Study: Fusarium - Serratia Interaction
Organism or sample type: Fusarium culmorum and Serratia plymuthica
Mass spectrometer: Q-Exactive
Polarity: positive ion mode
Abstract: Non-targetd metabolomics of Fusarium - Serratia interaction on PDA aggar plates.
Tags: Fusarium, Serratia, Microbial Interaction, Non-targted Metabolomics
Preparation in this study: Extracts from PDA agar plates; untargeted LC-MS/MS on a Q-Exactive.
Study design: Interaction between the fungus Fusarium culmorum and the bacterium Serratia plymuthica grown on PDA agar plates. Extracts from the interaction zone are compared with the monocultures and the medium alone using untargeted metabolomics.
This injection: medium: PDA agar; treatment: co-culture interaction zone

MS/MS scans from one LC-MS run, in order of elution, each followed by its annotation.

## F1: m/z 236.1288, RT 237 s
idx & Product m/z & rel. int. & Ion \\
1 & 87.0680 & 27 &  \\
2 & 91.0543 & 31 &  \\
3 & 119.0730 & 162 & C8H9N+• \\
4 & 120.0808 & 30 &  \\
5 & 159.0654 & 20 &  \\
6 & 172.1122 & 103 & C12H14N+ (loss of CH2O2 + H2O) \\
7 & 190.1227 & 1000 & C12H16NO+ (loss of CH2O2) \\
8 & 236.1283 & 199 & C13H18NO3+ (precursor) \\
Call: Ion C13H18NO3+, likely [M+H]+ of C13H17NO3; structure open. Likely class: Carboxylic acids and derivatives. Estimated probability 1.00.
Candidates for C13H17NO3 [M+H]+, with the chance of each: CC(=O)C(C)NC(Cc1ccccc1)C(=O)O (in silico) 0.19 | something else 0.81

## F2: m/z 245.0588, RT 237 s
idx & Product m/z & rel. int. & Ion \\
1 & 80.0497 & 46 & C5H6N+ \\
2 & 114.0373 & 58 & C5H8NS+ \\
3 & 142.0323 & 1000 & C6H8NOS+ \\
4 & 170.0272 & 286 & C7H8NO2S+ (loss of C2H5NO2) \\
5 & 199.0533 & 52 & C8H11N2O2S+ (loss of CH2O2) \\
6 & 227.0476 & 31 &  \\
7 & 245.0602 & 67 & C9H13N2O4S+ (precursor) \\
Call: Ion C9H13N2O4S+, likely [M+H]+ of C9H12N2O4S; structure open. Likely class: Carboxylic acids and derivatives. Estimated probability 0.98.
Candidates for C9H12N2O4S [M+H]+, with the chance of each: O=C(O)CNC(=O)C1CSC2CCC(=O)N21 (in silico) 0.13 | Cc1sc(=O)n(CC(=O)NCC(=O)O)c1C 0.06 | something else 0.81

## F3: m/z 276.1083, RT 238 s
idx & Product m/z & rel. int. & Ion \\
1 & 84.0445 & 77 & C4H6NO+ \\
2 & 110.0238 & 358 & C5H4NO2+ \\
3 & 112.0396 & 51 & C5H6NO2+ \\
4 & 128.0344 & 742 & C5H6NO3+ \\
5 & 142.0500 & 60 & C6H8NO3+ \\
6 & 156.0293 & 443 & C6H6NO4+ \\
7 & 160.0606 & 92 & C6H10NO4+ \\
8 & 162.0400 & 66 & C5H8NO5+ \\
9 & 170.0446 & 98 & C7H8NO4+ \\
10 & 188.0556 & 1000 & C7H10NO5+ (loss of C4H8O2) \\
11 & 202.1073 & 55 & C9H16NO4+ (loss of C2H2O3) \\
12 & 230.1027 & 135 & C10H16NO5+ (loss of CH2O2) \\
13 & 244.0817 & 71 & C10H14NO6+ (loss of CH4O) \\
14 & 276.1085 & 153 & C11H18NO7+ (precursor) \\
Call: The ion is C11H18NO7+. Likely class: Carboxylic acids and derivatives. Estimated probability 0.99.

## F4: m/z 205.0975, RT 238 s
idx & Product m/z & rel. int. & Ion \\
1 & 118.0652 & 90 & C8H8N+ (loss of C3H5NO2) \\
2 & 132.0809 & 42 & C9H10N+ (loss of C2H3NO2) \\
3 & 144.0809 & 116 & C10H10N+ (loss of CH3NO2) \\
4 & 146.0602 & 747 & C9H8NO+ (loss of C2H5NO) \\
5 & 159.0920 & 83 & C10H11N2+ (loss of CH2O2) \\
6 & 170.0604 & 31 & C11H8NO+ (loss of H2O + NH3) \\
7 & 188.0708 & 1000 & C11H10NO2+ (loss of NH3) \\
8 & 205.0971 & 71 & C11H13N2O2+ (precursor) \\
Call: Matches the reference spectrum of Tryptophan. Formula C11H12N2O2, ion [M+H]+, structure NC(Cc1c[nH]c2ccccc12)C(=O)O. The spectrum does not separate it from O=C(O)CNCc1c[nH]c2ccccc12. Belongs to Organoheterocyclic compounds > Indoles and derivatives.

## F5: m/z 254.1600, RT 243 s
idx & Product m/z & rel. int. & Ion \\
1 & 81.0337 & 31 &  \\
2 & 85.0286 & 1000 & C4H5O2+ \\
3 & 87.0441 & 21 &  \\
4 & 91.0391 & 79 & C3H7O3+ \\
5 & 97.0285 & 214 & C5H5O2+ \\
6 & 99.0441 & 48 & C5H7O2+ \\
7 & 109.0286 & 79 & C6H5O2+ \\
8 & 127.0391 & 366 & C6H7O3+ \\
9 & 145.0497 & 614 &  \\
10 & 163.0604 & 109 &  \\
Call: Ion C10H24NO6+, likely [M+NH4]+ of C10H20O6; structure open. Estimated probability 0.99.
Candidates for C10H20O6 [M+NH4]+, with the chance of each: Butyl-a-glucopyranoside, CCCCOC1OC(CO)C(O)C(O)C1O 0.15 | 2-butan-2-yloxy-6-(hydroxymethyl)oxane-3,4,5-triol, CCC(C)OC1OC(CO)C(O)C(O)C1O 0.09 | 2-(hydroxymethyl)-6-(2-methylpropoxy)oxane-3,4,5-triol, CC(C)COC1OC(CO)C(O)C(O)C1O 0.07 | n-butyl-beta-d-fructopyranoside, CCCCOC1(CO)OCC(O)C(O)C1O 0.03 | something else 0.66

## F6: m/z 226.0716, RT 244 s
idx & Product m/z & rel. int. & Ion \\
1 & 84.9599 & 89 &  \\
2 & 110.0602 & 169 & C6H8NO+ \\
3 & 136.0758 & 85 & C8H10NO+ (loss of C2H2O4) \\
4 & 138.0550 & 159 & C7H8NO2+ (loss of C3H4O3) \\
5 & 140.0709 & 93 & C7H10NO2+ (loss of C3H2O3) \\
6 & 156.0293 & 632 & C6H6NO4+ (loss of C4H6O) \\
7 & 162.0074 & 117 &  \\
8 & 162.0551 & 87 & C9H8NO2+ (loss of CH2O2 + H2O) \\
9 & 166.0137 & 157 & C7H4NO4+ (loss of C3H8O) \\
10 & 166.0499 & 178 & C8H8NO3+ (loss of C2H4O2) \\
11 & 180.0655 & 82 & C9H10NO3+ (loss of CH2O2) \\
12 & 194.0448 & 295 & C9H8NO4+ (loss of CH4O) \\
13 & 208.0607 & 1000 & C10H10NO4+ (loss of H2O) \\
14 & 226.0716 & 733 & C10H12NO5+ (precursor) \\
Call: Tentative composition C10H12NO5+. Estimated probability 0.89.

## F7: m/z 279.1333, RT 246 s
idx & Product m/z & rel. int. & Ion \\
1 & 83.0492 & 35 &  \\
2 & 84.9728 & 25 &  \\
3 & 89.0869 & 22 &  \\
4 & 89.8923 & 24 &  \\
5 & 91.0543 & 35 &  \\
6 & 114.0551 & 40 &  \\
7 & 116.0707 & 918 & C5H10NO2+ \\
8 & 119.0494 & 54 & C8H7O+ \\
9 & 136.0758 & 1000 & C8H10NO+ \\
10 & 149.0237 & 124 & C8H5O3+ \\
11 & 215.1105 & 114 &  \\
12 & 247.1079 & 415 & C13H15N2O3+ (loss of CH4O) \\
13 & 262.1071 & 30 &  \\
14 & 279.1334 & 721 & C14H19N2O4+ (precursor) \\
Call: The ion is C14H19N2O4+. Likely class: Carboxylic acids and derivatives. Estimated probability 1.00.

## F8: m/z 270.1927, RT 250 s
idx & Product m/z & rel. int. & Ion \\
1 & 86.0966 & 19 &  \\
2 & 98.0601 & 52 & C5H8NO+ \\
3 & 156.0293 & 54 &  \\
4 & 166.1231 & 17 &  \\
5 & 182.1654 & 29 &  \\
6 & 183.1494 & 220 & C10H19N2O+ (loss of C2H5N3O) \\
7 & 210.1604 & 34 & C11H20N3O+ (loss of CH4N2O) \\
8 & 211.1443 & 828 & C11H19N2O2+ (loss of CH5N3) \\
9 & 253.1661 & 152 & C12H21N4O2+ (loss of NH3) \\
10 & 270.1925 & 1000 & C12H24N5O2+ (precursor) \\
Call: The ion is C12H24N5O2+. Likely class: Carboxylic acids and derivatives. Estimated probability 1.00.

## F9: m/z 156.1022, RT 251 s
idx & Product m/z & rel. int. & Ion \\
1 & 93.0701 & 25 & C7H9+ (loss of CH5NO2) \\
2 & 95.0493 & 11 & C6H7O+ (loss of C2H7NO) \\
3 & 95.0857 & 27 & C7H11+ (loss of CH3NO2) \\
4 & 96.0811 & 9 & C6H10N+ (loss of C2H4O2) \\
5 & 97.0286 & 14 & C5H5O2+ (loss of C3H9N) \\
6 & 109.0649 & 13 & C7H9O+ (loss of CH5NO) \\
7 & 110.0966 & 19 & C7H12N+ (loss of CH2O2) \\
8 & 111.0806 & 29 & C7H11O+ (loss of CH3NO) \\
9 & 113.0598 & 11 & C6H9O2+ (loss of C2H5N) \\
10 & 121.0652 & 11 & C8H9O+ (loss of H2O + NH3) \\
11 & 128.1073 & 7 & C7H14NO+ (loss of CO) \\
12 & 138.0915 & 155 & C8H12NO+ (loss of H2O) \\
13 & 139.0755 & 123 & C8H11O2+ (loss of NH3) \\
14 & 156.1022 & 1000 & C8H14NO2+ (precursor) \\
Call: The ion is C8H14NO2+. Estimated probability 1.00.

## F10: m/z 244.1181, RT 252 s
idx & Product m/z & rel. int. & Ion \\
1 & 84.0808 & 47 & C5H10N+ \\
2 & 87.0267 & 50 &  \\
3 & 97.0287 & 236 & C5H5O2+ \\
4 & 100.0759 & 708 & C5H10NO+ \\
5 & 112.0756 & 296 & C6H10NO+ \\
6 & 133.0318 & 426 &  \\
7 & 138.0550 & 43 & C7H8NO2+ \\
8 & 184.0607 & 44 & C8H10NO4+ (loss of C3H8O) \\
9 & 196.0964 & 317 & C10H14NO3+ (loss of CH4O2) \\
10 & 198.1124 & 188 & C10H16NO3+ (loss of CH2O2) \\
11 & 199.1077 & 47 &  \\
12 & 208.0979 & 319 & C11H14NO3+ (loss of 2 H2O) \\
13 & 226.1082 & 450 & C11H16NO4+ (loss of H2O) \\
14 & 244.1178 & 1000 & C11H18NO5+ (precursor) \\
Call: The ion is C11H18NO5+. Estimated probability 0.99.
Candidates for C11H19NO6 [M+H-H2O]+, with the chance of each: O=C1CCCCN1CC1(O)OC(CO)C(O)C1O (in silico) 0.09 | O=C1CCCCN1CC1(O)OCC(O)C(O)C1O (in silico) 0.04 | something else 0.87

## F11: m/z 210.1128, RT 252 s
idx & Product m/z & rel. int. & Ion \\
1 & 79.9929 & 10 &  \\
2 & 87.0443 & 205 & C4H7O2+ \\
3 & 93.0704 & 10 &  \\
4 & 110.0600 & 37 & C6H8NO+ \\
5 & 124.0759 & 441 & C7H10NO+ (loss of C4H6O2) \\
6 & 136.0759 & 37 & C8H10NO+ (loss of C3H6O2) \\
7 & 144.9615 & 15 &  \\
8 & 150.0918 & 35 & C9H12NO+ (loss of C2H4O2) \\
9 & 151.0392 & 18 & C8H7O3+ (loss of C3H9N) \\
10 & 164.0710 & 22 & C9H10NO2+ (loss of C2H6O) \\
11 & 164.1074 & 150 & C10H14NO+ (loss of CH2O2) \\
12 & 192.0658 & 14 &  \\
13 & 192.1022 & 322 & C11H14NO2+ (loss of H2O) \\
14 & 210.1129 & 1000 & C11H16NO3+ (precursor) \\
Call: The ion is C11H16NO3+. Estimated probability 1.00.

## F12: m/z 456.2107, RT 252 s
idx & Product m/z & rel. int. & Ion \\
1 & 85.0287 & 345 & C4H5O2+ \\
2 & 86.0966 & 494 & C5H12N+ \\
3 & 127.0393 & 81 & C6H7O3+ \\
4 & 128.1071 & 530 & C7H14NO+ \\
5 & 132.1021 & 1000 & C6H14NO2+ \\
6 & 134.0163 & 58 &  \\
7 & 174.1126 & 757 & C8H16NO3+ \\
8 & 198.1126 & 72 & C10H16NO3+ \\
9 & 212.1284 & 68 & C11H18NO3+ \\
10 & 230.1389 & 343 & C11H20NO4+ \\
11 & 258.1335 & 595 & C12H20NO5+ \\
12 & 276.1443 & 480 & C12H22NO6+ \\
13 & 294.1546 & 581 & C12H24NO7+ \\
14 & 438.1914 & 56 &  \\
Call: Ion C18H34NO12+, likely [M+H]+ of C18H33NO12; structure open. Estimated probability 0.97.
Candidates for C18H33NO12 [M+H]+, with the chance of each: CC(C)CC(NC1OC(CO)C(OC2OC(CO)C(O)C(O)C2O)C(O)C1O)C(=O)O 0.17 | something else 0.83

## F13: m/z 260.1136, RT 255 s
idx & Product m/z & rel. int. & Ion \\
1 & 102.0552 & 97 & C4H8NO2+ \\
2 & 126.0917 & 45 & C7H12NO+ \\
3 & 128.1072 & 34 &  \\
4 & 130.0501 & 161 & C5H8NO3+ \\
5 & 130.1230 & 69 & C7H16NO+ \\
6 & 144.0657 & 50 & C6H10NO3+ \\
7 & 146.0450 & 161 & C5H8NO4+ \\
8 & 158.0451 & 170 & C6H8NO4+ \\
9 & 158.1179 & 69 & C8H16NO2+ \\
10 & 168.1024 & 33 &  \\
11 & 186.1126 & 666 & C9H16NO3+ (loss of C2H2O3) \\
12 & 200.0917 & 92 & C9H14NO4+ (loss of C2H4O2) \\
13 & 214.1076 & 1000 & C10H16NO4+ (loss of CH2O2) \\
14 & 260.1165 & 36 &  \\
Call: The ion is C11H18NO6+. Likely class: Carboxylic acids and derivatives. Estimated probability 1.00.

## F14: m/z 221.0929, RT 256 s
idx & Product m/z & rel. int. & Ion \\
1 & 90.9768 & 153 &  \\
2 & 161.0710 & 243 & C9H9N2O+ (loss of C2H4O2) \\
3 & 175.0871 & 37 & C10H11N2O+ (loss of CH2O2) \\
4 & 203.0816 & 837 & C11H11N2O2+ (loss of H2O) \\
5 & 221.0925 & 1000 & C11H13N2O3+ (precursor) \\
Call: Ion C11H13N2O3+, likely [M+H]+ of C11H12N2O3; structure open. Estimated probability 0.93.
Candidates for C11H12N2O3 [M+H]+, with the chance of each: 3-(6-methoxy-1H-benzimidazol-2-yl)propanoic acid, COc1ccc2nc(CCC(=O)O)[nH]c2c1 0.10 | something else 0.90

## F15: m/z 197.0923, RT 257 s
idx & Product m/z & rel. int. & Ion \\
1 & 83.0606 & 29 &  \\
2 & 84.0445 & 36 &  \\
3 & 87.0442 & 127 & C4H7O2+ \\
4 & 111.0916 & 62 & C6H11N2+ (loss of C3H2O3) \\
5 & 122.0838 & 76 &  \\
6 & 123.0918 & 230 & C7H11N2+ (loss of C2H2O3) \\
7 & 136.0759 & 940 & C8H10NO+ (loss of CH3NO2) \\
8 & 137.0711 & 80 & C7H9N2O+ (loss of C2H4O2) \\
9 & 151.0869 & 710 & C8H11N2O+ (loss of CH2O2) \\
10 & 154.0864 & 247 & C8H12NO2+ (loss of HNCO) \\
11 & 162.0554 & 155 & C9H8NO2+ (loss of H2O + NH3) \\
12 & 179.0816 & 251 & C9H11N2O2+ (loss of H2O) \\
13 & 180.0662 & 84 & C9H10NO3+ (loss of NH3) \\
14 & 197.0922 & 1000 & C9H13N2O3+ (precursor) \\
Call: The ion is C9H13N2O3+. Estimated probability 1.00.

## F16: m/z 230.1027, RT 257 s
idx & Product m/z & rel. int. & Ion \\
1 & 86.0967 & 30 &  \\
2 & 87.0999 & 24 &  \\
3 & 100.0758 & 116 & C5H10NO+ \\
4 & 116.0707 & 58 & C5H10NO2+ \\
5 & 117.0741 & 45 &  \\
6 & 138.0914 & 674 & C8H12NO+ (loss of C2H4O4) \\
7 & 166.0864 & 494 & C9H12NO2+ (loss of CH2O2 + H2O) \\
8 & 168.0656 & 20 &  \\
9 & 184.0969 & 1000 & C9H14NO3+ (loss of CH2O2) \\
10 & 212.0919 & 301 & C10H14NO4+ (loss of H2O) \\
11 & 230.1026 & 45 & C10H16NO5+ (precursor) \\
Call: Ion C10H16NO5+, likely [M+H]+ of C10H15NO5; structure open. Likely class: Carboxylic acids and derivatives. Estimated probability 0.88.
Candidates for C10H15NO5 [M+H]+, with the chance of each: 2-(2-oxopiperidin-1-yl)pentanedioic acid, O=C(O)CCC(C(=O)O)N1CCCCC1=O 0.44 | CC(C)C(C(=O)O)N1C(=O)CCC1C(=O)O (in silico) 0.08 | something else 0.48

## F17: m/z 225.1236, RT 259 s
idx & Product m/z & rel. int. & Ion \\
1 & 84.0445 & 784 & C4H6NO+ \\
2 & 86.0966 & 1000 & C5H12N+ \\
3 & 100.0756 & 247 & C5H10NO+ \\
4 & 100.1123 & 46 & C6H14N+ \\
5 & 101.9500 & 65 &  \\
6 & 113.9640 & 46 &  \\
7 & 129.0660 & 521 & C5H9N2O2+ (loss of C6H8O) \\
8 & 152.1079 & 45 & C9H14NO+ (loss of C2H3NO2) \\
9 & 161.1076 & 403 & C10H13N2+ (loss of CH2O2 + H2O) \\
10 & 179.1181 & 177 & C10H15N2O+ (loss of CH2O2) \\
11 & 197.1286 & 667 & C10H17N2O2+ (loss of CO) \\
12 & 207.1131 & 932 & C11H15N2O2+ (loss of H2O) \\
13 & 211.0725 & 68 &  \\
14 & 225.1241 & 902 & C11H17N2O3+ (precursor) \\
Call: Tentative composition C11H17N2O3+. Estimated probability 0.69.

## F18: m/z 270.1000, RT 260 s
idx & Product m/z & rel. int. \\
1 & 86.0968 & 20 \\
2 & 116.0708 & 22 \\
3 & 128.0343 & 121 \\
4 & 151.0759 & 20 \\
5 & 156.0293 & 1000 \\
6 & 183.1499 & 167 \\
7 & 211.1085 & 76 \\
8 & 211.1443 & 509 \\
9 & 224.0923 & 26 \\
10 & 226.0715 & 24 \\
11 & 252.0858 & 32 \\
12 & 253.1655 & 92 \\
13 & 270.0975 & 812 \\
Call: Unassigned.

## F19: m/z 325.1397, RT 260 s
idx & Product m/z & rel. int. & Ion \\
1 & 100.0395 & 32 &  \\
2 & 114.0550 & 52 & C5H8NO2+ \\
3 & 118.0499 & 34 &  \\
4 & 120.0807 & 119 & C8H10N+ \\
5 & 132.0656 & 566 & C5H10NO3+ \\
6 & 142.0508 & 36 &  \\
7 & 166.0864 & 37 &  \\
8 & 229.0973 & 82 & C13H13N2O2+ (loss of C2H8O4) \\
9 & 247.1077 & 241 & C13H15N2O3+ (loss of C2H6O3) \\
10 & 261.1239 & 122 & C14H17N2O3+ (loss of CH2O2 + H2O) \\
11 & 275.1029 & 61 & C14H15N2O4+ (loss of CH6O2) \\
12 & 293.1130 & 519 & C14H17N2O5+ (loss of CH4O) \\
13 & 307.1286 & 1000 & C15H19N2O5+ (loss of H2O) \\
14 & 325.1393 & 277 & C15H21N2O6+ (precursor) \\
Call: Ion C15H21N2O6+, likely [M+H]+ of C15H20N2O6; structure open. Likely class: Carboxylic acids and derivatives. Estimated probability 0.99.
Candidates for C15H20N2O6 [M+H]+, with the chance of each: COC(=O)CC(O)C(N)C(=O)NC(Cc1ccccc1)C(=O)O (in silico) 0.18 | COC(=O)C(O)CC(N)C(=O)NC(Cc1ccccc1)C(=O)O (in silico) 0.05 | something else 0.77

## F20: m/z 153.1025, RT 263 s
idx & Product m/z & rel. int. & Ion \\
1 & 110.0839 & 22 &  \\
2 & 111.9682 & 27 &  \\
3 & 122.0838 & 14 &  \\
4 & 123.0917 & 330 & C7H11N2+ (loss of CH2O) \\
5 & 125.0710 & 24 & C6H9N2O+ (loss of C2H4) \\
6 & 135.0917 & 491 & C8H11N2+ (loss of H2O) \\
7 & 153.1024 & 1000 & C8H13N2O+ (precursor) \\
Call: Ion C8H13N2O+, likely [M+H]+ of C8H12N2O; structure open. Estimated probability 0.95.
Candidates for C8H12N2O [M+H]+, with the chance of each: 2-(3,6-dimethylpyrazin-2-yl)ethanol, Cc1cnc(C)c(CCO)n1 0.30 | 2-(5,6-dimethylpyrazin-2-yl)ethanol, Cc1ncc(CCO)nc1C 0.07 | Cc1cnc(CCO)c(C)n1 (in silico) 0.06 | something else 0.57

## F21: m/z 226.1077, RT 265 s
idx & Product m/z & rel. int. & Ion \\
1 & 84.9599 & 56 &  \\
2 & 110.0599 & 40 & C6H8NO+ \\
3 & 136.0758 & 42 & C8H10NO+ (loss of C3H6O3) \\
4 & 143.9965 & 41 &  \\
5 & 161.9699 & 25 &  \\
6 & 162.0072 & 66 &  \\
7 & 164.0708 & 1000 & C9H10NO2+ (loss of C2H6O2) \\
8 & 166.0867 & 21 &  \\
9 & 178.0862 & 98 & C10H12NO2+ (loss of CH4O2) \\
10 & 190.0861 & 41 & C11H12NO2+ (loss of 2 H2O) \\
11 & 208.0970 & 887 & C11H14NO3+ (loss of H2O) \\
12 & 226.1075 & 344 & C11H16NO4+ (precursor) \\
Call: Ion C11H16NO4+, likely [M+H]+ of C11H15NO4; structure open. Estimated probability 0.98.

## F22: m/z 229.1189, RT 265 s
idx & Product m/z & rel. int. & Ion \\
1 & 85.0399 & 145 & C3H5N2O+ \\
2 & 86.0966 & 359 & C5H12N+ \\
3 & 96.0809 & 49 & C6H10N+ \\
4 & 113.0347 & 78 & C4H5N2O2+ \\
5 & 113.1074 & 118 & C6H13N2+ \\
6 & 116.0707 & 553 & C5H10NO2+ \\
7 & 123.0554 & 68 & C6H7N2O+ \\
8 & 124.0761 & 22 &  \\
9 & 125.0711 & 43 & C6H9N2O+ \\
10 & 141.1023 & 1000 & C7H13N2O+ (loss of C3H4O3) \\
11 & 169.0974 & 153 & C8H13N2O2+ (loss of C2H4O2) \\
12 & 201.1236 & 42 & C9H17N2O3+ (loss of CO) \\
13 & 211.1080 & 1000 & C10H15N2O3+ (loss of H2O) \\
14 & 229.1188 & 124 & C10H17N2O4+ (precursor) \\
Call: Ion C10H17N2O4+, likely [M+H]+ of C10H16N2O4; structure open. Likely class: Carboxylic acids and derivatives. Estimated probability 0.98.
Candidates for C10H16N2O4 [M+H]+, with the chance of each: CC(C)CC1NC(=O)C(CC(=O)O)NC1=O 0.23 | something else 0.77

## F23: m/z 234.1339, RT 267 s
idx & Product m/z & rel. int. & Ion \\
1 & 90.0551 & 328 & C3H8NO2+ \\
2 & 97.0286 & 1000 & C5H5O2+ \\
3 & 99.0805 & 41 & C6H11O+ \\
4 & 109.0650 & 52 & C7H9O+ \\
5 & 116.0344 & 56 & C4H6NO3+ \\
6 & 138.0913 & 76 & C8H12NO+ (loss of C2H8O4) \\
7 & 169.0861 & 199 & C9H13O3+ (loss of CH7NO2) \\
8 & 198.1125 & 130 & C10H16NO3+ (loss of 2 H2O) \\
9 & 216.1236 & 100 & C10H18NO4+ (loss of H2O) \\
10 & 234.1339 & 186 & C10H20NO5+ (precursor) \\
Call: Ion C10H20NO5+, likely [M+H]+ of C10H19NO5; structure open. Estimated probability 0.93.

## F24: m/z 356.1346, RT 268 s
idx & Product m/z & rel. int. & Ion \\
1 & 87.0441 & 29 &  \\
2 & 115.0389 & 39 &  \\
3 & 132.0810 & 643 & C9H10N+ \\
4 & 133.0497 & 1000 & C5H9O4+ \\
5 & 140.0685 & 34 &  \\
6 & 161.0442 & 126 & C6H9O5+ \\
7 & 178.0863 & 402 & C10H12NO2+ \\
8 & 262.9930 & 21 &  \\
9 & 264.1234 & 22 &  \\
10 & 292.1168 & 177 & C15H18NO5+ (loss of CH2O2 + H2O) \\
11 & 310.1284 & 276 & C15H20NO6+ (loss of CH2O2) \\
12 & 356.1345 & 165 & C16H22NO8+ (precursor) \\
Call: The ion is C16H22NO8+. Estimated probability 0.97.

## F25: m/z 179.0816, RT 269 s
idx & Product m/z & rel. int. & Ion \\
1 & 109.0762 & 104 & C6H9N2+ (loss of C3H2O2) \\
2 & 123.0917 & 21 & C7H11N2+ (loss of C2O2) \\
3 & 151.0868 & 30 & C8H11N2O+ (loss of CO) \\
4 & 179.0816 & 1000 & C9H11N2O2+ (precursor) \\
Call: The ion is C9H11N2O2+. Estimated probability 0.99.

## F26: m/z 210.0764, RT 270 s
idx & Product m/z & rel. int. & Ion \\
1 & 96.0445 & 34 &  \\
2 & 150.0552 & 407 & C8H8NO2+ (loss of C2H4O2) \\
3 & 178.0501 & 1000 & C9H8NO3+ (loss of CH4O) \\
4 & 192.1014 & 35 &  \\
5 & 210.0779 & 90 & C10H12NO4+ (precursor) \\
Call: Ion C10H12NO4+, likely [M+H]+ of C10H11NO4; structure open. Estimated probability 0.94.

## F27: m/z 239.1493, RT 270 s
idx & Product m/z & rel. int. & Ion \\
1 & 89.0599 & 1000 & C4H9O2+ \\
2 & 133.0860 & 411 & C6H13O3+ \\
3 & 151.0971 & 33 &  \\
4 & 161.0353 & 31 &  \\
5 & 167.0314 & 59 &  \\
6 & 177.1115 & 26 &  \\
7 & 193.1341 & 23 &  \\
8 & 209.0789 & 31 &  \\
Call: The ion is C10H23O6+. Likely class: Organooxygen compounds. Possibly formed in the source. Estimated probability 1.00.

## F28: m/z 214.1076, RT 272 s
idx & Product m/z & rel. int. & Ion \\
1 & 84.0446 & 120 & C4H6NO+ \\
2 & 100.0395 & 112 & C4H6NO2+ \\
3 & 102.0550 & 427 & C4H8NO2+ \\
4 & 118.0499 & 109 & C4H8NO3+ (loss of C6H8O) \\
5 & 126.0915 & 200 & C7H12NO+ (loss of C3H4O3) \\
6 & 128.1071 & 124 & C7H14NO+ (loss of C3H2O3) \\
7 & 130.0500 & 454 & C5H8NO3+ (loss of C5H8O) \\
8 & 130.1228 & 395 & C7H16NO+ (loss of C3O3) \\
9 & 144.0657 & 140 & C6H10NO3+ (loss of C4H6O) \\
10 & 146.0450 & 261 & C5H8NO4+ (loss of C5H8) \\
11 & 158.0450 & 216 & C6H8NO4+ (loss of C4H8) \\
12 & 158.1177 & 236 & C8H16NO2+ (loss of C2O2) \\
13 & 186.1127 & 1000 & C9H16NO3+ (loss of CO) \\
14 & 214.1077 & 202 & C10H16NO4+ (precursor) \\
Call: The ion is C10H16NO4+. Estimated probability 0.99.

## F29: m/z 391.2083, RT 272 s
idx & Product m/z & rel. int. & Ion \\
1 & 86.0966 & 108 & C5H12N+ \\
2 & 116.0707 & 265 & C5H10NO2+ \\
3 & 164.1072 & 207 & C10H14NO+ \\
4 & 184.0968 & 75 & C9H14NO3+ \\
5 & 194.1178 & 88 & C11H16NO2+ \\
6 & 212.1283 & 149 & C11H18NO3+ \\
7 & 229.1548 & 194 & C11H21N2O3+ \\
8 & 230.1389 & 809 & C11H20NO4+ \\
9 & 242.1025 & 88 & C11H16NO5+ \\
10 & 307.1651 & 968 & C16H23N2O4+ (loss of CH8O4) \\
11 & 337.1757 & 94 & C17H25N2O5+ (loss of 3 H2O) \\
12 & 355.1868 & 1000 & C17H27N2O6+ (loss of 2 H2O) \\
13 & 373.1974 & 309 & C17H29N2O7+ (loss of H2O) \\
14 & 391.2080 & 115 & C17H31N2O8+ (precursor) \\
Call: Ion C17H31N2O8+, likely [M+H]+ of C17H30N2O8; structure open. Likely class: Carboxylic acids and derivatives. Estimated probability 0.99.
Candidates for C17H30N2O8 [M+H]+, with the chance of each: CC(C)CC(NCC(=O)C(O)C(O)C(O)CO)C(=O)N1CCCC1C(=O)O (in silico) 0.15 | something else 0.85

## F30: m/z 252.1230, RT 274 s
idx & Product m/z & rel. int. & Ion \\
1 & 104.1069 & 59 & C5H14NO+ \\
2 & 119.0730 & 86 &  \\
3 & 120.0810 & 43 & C8H10N+ \\
4 & 135.0803 & 36 &  \\
5 & 146.0966 & 512 & C10H12N+ \\
6 & 192.1022 & 383 & C11H14NO2+ (loss of C2H4O2) \\
7 & 206.1179 & 1000 & C12H16NO2+ (loss of CH2O2) \\
8 & 252.1231 & 213 & C13H18NO4+ (precursor) \\
Call: Ion C13H18NO4+, likely [M+H]+ of C13H17NO4; structure open. Likely class: Carboxylic acids and derivatives. Estimated probability 1.00.
Candidates for C13H17NO4 [M+H]+, with the chance of each: COC(=O)C(C)NC(Cc1ccccc1)C(=O)O (in silico) 0.10 | 1-methyl hydrogen 3-phenyl-2(s),2'(s)-iminodipropionate, COC(=O)C(Cc1ccccc1)NC(C)C(=O)O 0.08 | CC(CC(=O)O)NC(Cc1ccccc1)C(=O)O (in silico) 0.04 | something else 0.78

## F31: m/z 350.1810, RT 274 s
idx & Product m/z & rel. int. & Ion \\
1 & 98.0965 & 121 & C6H12N+ \\
2 & 101.0600 & 344 & C5H9O2+ \\
3 & 128.1071 & 69 & C7H14NO+ \\
4 & 141.0546 & 75 & C7H9O3+ \\
5 & 142.0862 & 291 & C7H12NO2+ \\
6 & 144.1022 & 241 & C7H14NO2+ \\
7 & 159.0654 & 242 & C7H11O4+ \\
8 & 172.0970 & 75 & C8H14NO3+ \\
9 & 173.0809 & 262 & C8H13O4+ \\
10 & 214.1078 & 567 & C10H16NO4+ \\
11 & 260.1136 & 455 & C11H18NO6+ (loss of C4H10O2) \\
12 & 286.1650 & 126 & C14H24NO5+ (loss of CH2O2 + H2O) \\
13 & 332.1703 & 1000 & C15H26NO7+ (loss of H2O) \\
14 & 350.1779 & 69 & C15H28NO8+ (precursor) \\
Call: Ion C15H28NO8+, likely [M+H]+ of C15H27NO8; structure open. Estimated probability 0.93.

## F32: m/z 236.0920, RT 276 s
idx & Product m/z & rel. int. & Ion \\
1 & 146.0600 & 223 & C9H8NO+ (loss of C3H6O3) \\
2 & 148.0396 & 144 & C8H6NO2+ (loss of C4H8O2) \\
3 & 159.0654 & 746 & C7H11O4+ (loss of C5H3N) \\
4 & 160.0759 & 41 & C10H10NO+ (loss of C2H4O3) \\
5 & 162.0554 & 69 & C9H8NO2+ (loss of C3H6O2) \\
6 & 172.0760 & 633 & C11H10NO+ (loss of CH2O2 + H2O) \\
7 & 172.1122 & 127 &  \\
8 & 174.0550 & 186 & C10H8NO2+ (loss of C2H6O2) \\
9 & 182.0606 & 82 & C12H8NO+ (loss of 3 H2O) \\
10 & 190.0861 & 219 & C11H12NO2+ (loss of CH2O2) \\
11 & 190.1228 & 624 &  \\
12 & 200.0707 & 423 & C12H10NO2+ (loss of 2 H2O) \\
13 & 218.0814 & 717 & C12H12NO3+ (loss of H2O) \\
14 & 236.0919 & 1000 & C12H14NO4+ (precursor) \\
Call: Ion C12H14NO4+, likely [M+H]+ of C12H13NO4; structure open. Estimated probability 0.75.

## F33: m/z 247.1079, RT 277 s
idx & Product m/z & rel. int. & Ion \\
1 & 129.0698 & 54 & C10H9+ \\
2 & 130.0653 & 74 & C9H8N+ \\
3 & 132.0810 & 76 & C9H10N+ \\
4 & 144.0809 & 87 & C10H10N+ \\
5 & 146.0605 & 90 & C9H8NO+ \\
6 & 156.0811 & 1000 & C11H10N+ (loss of C2H5NO3) \\
7 & 170.0607 & 138 & C11H8NO+ (loss of C2H7NO2) \\
8 & 174.0918 & 216 & C11H12NO+ (loss of C2H3NO2) \\
9 & 184.0762 & 110 & C12H10NO+ (loss of CH5NO2) \\
10 & 188.0708 & 120 & C11H10NO2+ (loss of C2H5NO) \\
11 & 202.0864 & 79 & C12H12NO2+ (loss of CH3NO) \\
12 & 229.0983 & 126 & C13H13N2O2+ (loss of H2O) \\
13 & 230.0819 & 281 & C13H12NO3+ (loss of NH3) \\
14 & 247.1086 & 278 & C13H15N2O3+ (precursor) \\
Call: The ion is C13H15N2O3+. Estimated probability 1.00.
